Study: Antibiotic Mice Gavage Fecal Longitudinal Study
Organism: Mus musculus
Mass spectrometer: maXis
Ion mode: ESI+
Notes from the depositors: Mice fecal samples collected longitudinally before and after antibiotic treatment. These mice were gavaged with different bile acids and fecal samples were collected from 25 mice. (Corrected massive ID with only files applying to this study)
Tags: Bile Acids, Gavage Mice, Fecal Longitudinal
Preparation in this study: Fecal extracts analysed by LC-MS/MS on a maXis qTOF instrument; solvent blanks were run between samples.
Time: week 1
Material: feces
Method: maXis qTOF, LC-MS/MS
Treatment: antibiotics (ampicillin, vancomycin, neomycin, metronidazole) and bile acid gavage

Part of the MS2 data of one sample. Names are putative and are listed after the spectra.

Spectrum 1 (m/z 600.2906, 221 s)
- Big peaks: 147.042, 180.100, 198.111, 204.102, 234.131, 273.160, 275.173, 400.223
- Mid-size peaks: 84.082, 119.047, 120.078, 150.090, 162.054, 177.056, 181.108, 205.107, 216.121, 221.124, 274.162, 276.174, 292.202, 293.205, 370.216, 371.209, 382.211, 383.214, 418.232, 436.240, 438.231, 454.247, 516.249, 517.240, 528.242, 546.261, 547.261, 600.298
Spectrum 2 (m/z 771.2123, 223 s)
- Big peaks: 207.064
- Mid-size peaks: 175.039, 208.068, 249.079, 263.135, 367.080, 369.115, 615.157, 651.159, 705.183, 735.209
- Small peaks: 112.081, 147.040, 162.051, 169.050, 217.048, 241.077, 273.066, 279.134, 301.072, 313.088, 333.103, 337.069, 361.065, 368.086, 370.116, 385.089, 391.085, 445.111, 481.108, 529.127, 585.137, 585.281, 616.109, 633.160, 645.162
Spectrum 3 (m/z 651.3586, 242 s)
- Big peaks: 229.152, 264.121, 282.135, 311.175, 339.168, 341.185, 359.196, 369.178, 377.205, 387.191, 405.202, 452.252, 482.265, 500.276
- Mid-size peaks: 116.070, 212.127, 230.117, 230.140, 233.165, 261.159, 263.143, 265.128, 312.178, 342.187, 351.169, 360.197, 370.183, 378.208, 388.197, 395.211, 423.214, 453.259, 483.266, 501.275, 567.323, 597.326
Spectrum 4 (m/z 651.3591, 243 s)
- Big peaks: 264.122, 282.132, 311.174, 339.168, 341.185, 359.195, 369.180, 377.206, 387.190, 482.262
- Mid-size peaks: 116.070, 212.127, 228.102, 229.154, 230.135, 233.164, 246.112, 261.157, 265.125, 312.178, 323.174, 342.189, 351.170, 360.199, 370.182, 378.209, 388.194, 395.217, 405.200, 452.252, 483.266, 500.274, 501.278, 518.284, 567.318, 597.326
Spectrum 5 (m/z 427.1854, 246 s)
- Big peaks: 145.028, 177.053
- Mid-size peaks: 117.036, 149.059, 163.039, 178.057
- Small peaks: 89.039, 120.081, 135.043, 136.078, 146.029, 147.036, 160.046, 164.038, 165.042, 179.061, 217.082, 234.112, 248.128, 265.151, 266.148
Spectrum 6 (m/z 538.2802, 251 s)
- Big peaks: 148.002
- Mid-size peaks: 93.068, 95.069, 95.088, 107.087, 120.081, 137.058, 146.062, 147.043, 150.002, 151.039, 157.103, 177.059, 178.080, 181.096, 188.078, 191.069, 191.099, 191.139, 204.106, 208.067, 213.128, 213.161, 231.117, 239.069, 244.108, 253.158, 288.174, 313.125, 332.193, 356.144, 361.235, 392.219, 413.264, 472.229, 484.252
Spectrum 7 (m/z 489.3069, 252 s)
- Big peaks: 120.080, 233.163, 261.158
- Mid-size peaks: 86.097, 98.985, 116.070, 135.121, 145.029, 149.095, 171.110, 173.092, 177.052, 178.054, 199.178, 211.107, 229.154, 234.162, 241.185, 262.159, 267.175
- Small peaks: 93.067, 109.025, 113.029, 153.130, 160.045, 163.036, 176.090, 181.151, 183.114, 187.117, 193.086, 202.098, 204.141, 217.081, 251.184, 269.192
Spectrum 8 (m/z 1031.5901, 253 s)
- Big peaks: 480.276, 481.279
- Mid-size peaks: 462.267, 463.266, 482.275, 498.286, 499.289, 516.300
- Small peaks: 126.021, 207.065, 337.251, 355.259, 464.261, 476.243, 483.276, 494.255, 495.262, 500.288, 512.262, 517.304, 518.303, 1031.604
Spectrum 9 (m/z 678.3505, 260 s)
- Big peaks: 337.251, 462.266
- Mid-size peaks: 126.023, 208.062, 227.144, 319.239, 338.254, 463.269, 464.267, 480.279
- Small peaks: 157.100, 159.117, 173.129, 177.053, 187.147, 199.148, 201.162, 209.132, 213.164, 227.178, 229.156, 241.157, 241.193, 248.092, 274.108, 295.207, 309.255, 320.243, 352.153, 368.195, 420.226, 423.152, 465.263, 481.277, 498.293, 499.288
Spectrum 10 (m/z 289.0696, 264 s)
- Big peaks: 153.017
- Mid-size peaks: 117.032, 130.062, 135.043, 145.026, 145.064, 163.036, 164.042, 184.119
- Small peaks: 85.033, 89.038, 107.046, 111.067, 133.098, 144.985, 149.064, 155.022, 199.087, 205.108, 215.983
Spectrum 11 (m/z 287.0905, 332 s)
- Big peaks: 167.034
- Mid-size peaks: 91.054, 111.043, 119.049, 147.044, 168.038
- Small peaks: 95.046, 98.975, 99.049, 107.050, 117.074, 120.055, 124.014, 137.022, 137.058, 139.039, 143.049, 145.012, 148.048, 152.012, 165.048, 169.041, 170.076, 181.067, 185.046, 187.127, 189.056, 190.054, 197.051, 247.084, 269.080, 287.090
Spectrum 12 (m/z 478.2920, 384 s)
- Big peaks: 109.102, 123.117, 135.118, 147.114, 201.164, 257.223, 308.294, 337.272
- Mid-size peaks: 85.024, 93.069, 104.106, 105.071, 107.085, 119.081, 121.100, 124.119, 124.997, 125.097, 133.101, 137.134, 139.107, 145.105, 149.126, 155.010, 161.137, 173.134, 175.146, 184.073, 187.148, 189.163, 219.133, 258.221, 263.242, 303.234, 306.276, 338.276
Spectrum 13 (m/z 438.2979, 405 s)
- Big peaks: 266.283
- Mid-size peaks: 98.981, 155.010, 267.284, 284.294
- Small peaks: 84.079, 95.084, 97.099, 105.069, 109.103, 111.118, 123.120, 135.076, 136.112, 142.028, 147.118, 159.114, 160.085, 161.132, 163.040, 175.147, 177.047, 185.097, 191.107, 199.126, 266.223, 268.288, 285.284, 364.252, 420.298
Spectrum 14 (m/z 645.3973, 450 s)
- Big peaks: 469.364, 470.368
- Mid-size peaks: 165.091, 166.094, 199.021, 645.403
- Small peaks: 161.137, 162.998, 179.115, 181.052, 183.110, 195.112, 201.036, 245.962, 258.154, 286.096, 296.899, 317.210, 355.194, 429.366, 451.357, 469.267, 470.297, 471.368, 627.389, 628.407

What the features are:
1 (600.2906): Likely formula C31H41N3O9 ([M+H]+, ion C31H42N3O9+).
Chance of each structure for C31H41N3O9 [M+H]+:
- O=C(C=Cc1ccc(O)cc1)NCCCN(CCCCNCC(=O)C(O)C(O)C(O)CO)C(=O)C=Cc1ccc(O)cc1 (in silico), p=14%
- something else, p=86%
Assigned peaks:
- 547.261 C28H39N2O9+
- 546.261 C31H36N3O6+
- 517.240 C28H37O9+
- 516.249 C30H34N3O5+
- 454.247 C29H32N3O2+
- 438.231 C29H30N2O2+•
- 418.232 C22H32N3O5+
- 382.211 C22H28N3O3+
- 371.209 C25H27N2O+
- 293.205 C13H29N2O5+
- 292.202 C16H26N3O2+
- 204.102 C12H14NO2+
- 162.054 C9H8NO2+
- 150.090 C9H12NO+
- 147.042 C7H5N3O+•
2 (771.2123): Ion formula C37H39O18+; adduct and structure open.
Assigned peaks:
- 705.183 C36H33O15+
- 633.160 C33H29O13+
- 615.157 C26H31O17+
- 391.085 C15H19O12+
- 367.080 C20H15O7+
- 337.069 C19H13O6+
- 207.064 C11H11O4+
- 175.039 C10H7O3+
3 (651.3586): Likely formula C32H50N4O10 ([M+H]+, ion C32H51N4O10+). Class: Carboxylic acids and derivatives. (p = 0.94).
Chance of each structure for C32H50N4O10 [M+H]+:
- CC(C)CC(NC(=O)C(Cc1ccccc1)NCC(=O)C(O)C(O)C(O)CO)C(=O)NC(CC(C)C)C(=O)N1CCCC1C(=O)O (in silico), p=18%
- something else, p=82%
Assigned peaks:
- 597.326 C32H45N4O7+
- 567.323 C29H47N2O9+
- 501.275 C31H37N2O4+
- 482.265 C29H38O6+•
- 453.259 C23H37N2O7+
- 405.202 C21H29N2O6+
- 395.211 C15H31N4O8+
- 387.191 C21H27N2O5+
- 377.205 C20H29N2O5+
- 359.196 C20H27N2O4+
- 351.169 C21H23N2O3+
- 341.185 C20H25N2O3+
- 339.168 C20H23N2O3+
- 311.175 C19H23N2O2+
- 282.135 C17H18N2O2+•
- 263.143 C19H19O+
- 261.159 C15H21N2O2+
- 233.165 C14H21N2O+
- 230.140 C14H18N2O+•
- 230.117 C14H16NO2+
- 212.127 C11H18NO3+
- 116.070 C5H10NO2+
4 (651.3591): Likely formula C32H50N4O10 ([M+H]+, ion C32H51N4O10+).
Chance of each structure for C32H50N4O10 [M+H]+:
- CC(C)CC(NC(=O)C(Cc1ccccc1)NCC(=O)C(O)C(O)C(O)CO)C(=O)NC(CC(C)C)C(=O)N1CCCC1C(=O)O (in silico), p=18%
- something else, p=82%
Assigned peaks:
- 597.326 C32H45N4O7+
- 567.318 C31H43N4O6+
- 518.284 C27H40N3O7+
- 500.274 C27H38N3O6+
- 482.262 C24H38N2O8+•
- 405.200 C21H29N2O6+
- 395.217 C20H31N2O6+
- 387.190 C21H27N2O5+
- 377.206 C20H29N2O5+
- 369.180 C21H25N2O4+
- 359.195 C20H27N2O4+
- 351.170 C21H23N2O3+
- 341.185 C20H25N2O3+
- 339.168 C20H23N2O3+
- 323.174 C20H23N2O2+
- 311.174 C19H23N2O2+
- 282.132 C14H20NO5+
- 264.122 C14H18NO4+
- 246.112 C14H16NO3+
- 233.164 C14H21N2O+
- 229.154 C11H21N2O3+
- 228.102 C14H14NO2+
- 212.127 C11H18NO3+
- 116.070 C5H10NO2+
5 (427.1854): Likely formula C23H26N2O6 ([M+H]+, ion C23H27N2O6+). (p = 1.00).
Chance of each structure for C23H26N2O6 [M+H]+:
- COc1cc(C=CC(=O)NCCCCNC(=O)C=Cc2ccc(O)c(O)c2)ccc1O (in silico), p=20%
- something else, p=80%
Assigned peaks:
- 177.053 C10H9O3+
- 163.039 C9H7O3+
- 149.059 C9H9O2+
- 145.028 C9H5O2+
6 (538.2802): Ion formula C26H45NNaO7S+; adduct and structure open.
Assigned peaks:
- 413.264 C24H38NaO4+
- 313.125 C13H22NaO7+
- 213.128 C10H22NaOS+
- 191.139 C11H20NaO+
- 191.069 C11H11O3+
- 157.103 C9H17S+
- 151.039 C8H7O3+
- 150.002 C3H4NO6+
- 147.043 C9H7O2+
- 137.058 C8H9O2+
- 120.081 C8H10N+
7 (489.3069): Likely formula C26H40N4O5 ([M+H]+, ion C26H41N4O5+). Class: Polypeptides. (p = 0.92).
Assigned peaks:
- 261.158 C15H21N2O2+
- 251.184 C12H27O5+
- 233.163 C14H21N2O+
- 229.154 C11H21N2O3+
- 217.081 C8H13N2O5+
- 211.107 C10H15N2O3+
- 177.052 C8H7N3O2+•
- 173.092 C7H13N2O3+
- 149.095 C10H13O+
- 120.080 C8H10N+
- 116.070 C5H10NO2+
8 (1031.5901): Ion formula C52H91N2O14S2+; adduct and structure open.
Chance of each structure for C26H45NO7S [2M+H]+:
- taurohyocholic acid, CC(CCC(=O)NCCS(=O)(=O)O)C1CCC2C3C(O)C(O)C4CC(O)CCC4(C)C3CCC12C, p=30%
- something else, p=70%
9 (678.3505): Likely formula C32H55NO12S ([M+H]+, ion C32H56NO12S+).
Chance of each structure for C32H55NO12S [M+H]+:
- CC(CCC(=O)NCCS(=O)(=O)O)C1CCC2C3C(O)CC4CC(OC5OC(CO)C(O)C(O)C5O)CCC4(C)C3CC(O)C12C, p=43%
- something else, p=57%
Assigned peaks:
- 337.251 C24H33O+
- 208.062 C7H14NO4S+
10 (289.0696): Likely formula C15H12O6 ([M+H]+, ion C15H13O6+). (p = 1.00).
Assigned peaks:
- 153.017 C7H5O4+
- 145.064 C10H9O+
- 135.043 C8H7O2+
- 117.032 C8H5O+
- 89.038 C7H5+
11 (287.0905): Likely formula C16H14O5 ([M+H]+, ion C16H15O5+). (p = 0.93).
Assigned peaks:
- 287.090 C16H15O5+ precursor
- 167.034 C8H7O4+
- 147.044 C9H7O2+
- 119.049 C8H7O+
- 111.043 C6H7O2+
- 91.054 C7H7+
12 (478.2920): Best ion formula, uncertain: C23H45NO7P+.
Assigned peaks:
- 337.272 C21H37O3+
- 308.294 C20H38NO+
- 258.221 C18H28N+
- 201.164 C15H21+
- 189.163 C14H21+
- 187.148 C14H19+
- 184.073 C5H15NO4P+
- 155.010 C3H8O5P+
- 133.101 C10H13+
- 123.117 C9H15+
- 121.100 C9H13+
- 109.102 C8H13+
- 107.085 C8H11+
- 93.069 C7H9+
13 (438.2979): Likely formula C21H44NO6P ([M+H]+, ion C21H45NO6P+). (p = 0.95).
Assigned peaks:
- 284.294 C18H38NO+
- 266.283 C18H36N+
- 155.010 C3H8O5P+
14 (645.3973): Likely formula C35H58O9 ([M+Na]+, ion C35H58NaO9+). (p = 0.97).
Assigned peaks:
- 469.364 C29H50NaO3+
- 199.021 C6H8NaO6+
- 165.091 C10H13O2+
